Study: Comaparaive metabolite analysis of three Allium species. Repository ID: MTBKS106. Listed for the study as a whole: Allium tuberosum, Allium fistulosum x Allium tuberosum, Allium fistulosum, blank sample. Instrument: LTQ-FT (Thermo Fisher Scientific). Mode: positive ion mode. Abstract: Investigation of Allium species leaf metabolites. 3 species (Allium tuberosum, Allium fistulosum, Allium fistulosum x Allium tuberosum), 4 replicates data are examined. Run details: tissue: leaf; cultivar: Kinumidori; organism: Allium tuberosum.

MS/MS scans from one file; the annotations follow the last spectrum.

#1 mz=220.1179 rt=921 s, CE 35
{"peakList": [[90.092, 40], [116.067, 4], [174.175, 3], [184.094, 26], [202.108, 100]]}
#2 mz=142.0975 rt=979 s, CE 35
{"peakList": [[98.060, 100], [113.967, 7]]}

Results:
1 (220.1179): Composition C9H18NO5+; not identified further.
Chance of each structure for C9H17NO5 [M+H]+: Hyacinthacine c4, CC1C(O)C(O)C2C(O)C(O)C(CO)N12 (18%); Hyacinthacine c2, OCC1CC(O)C2C(O)C(O)C(CO)N12 (8%); not listed (74%)
2 (142.0975): Composition C6H12N3O+; not identified further.
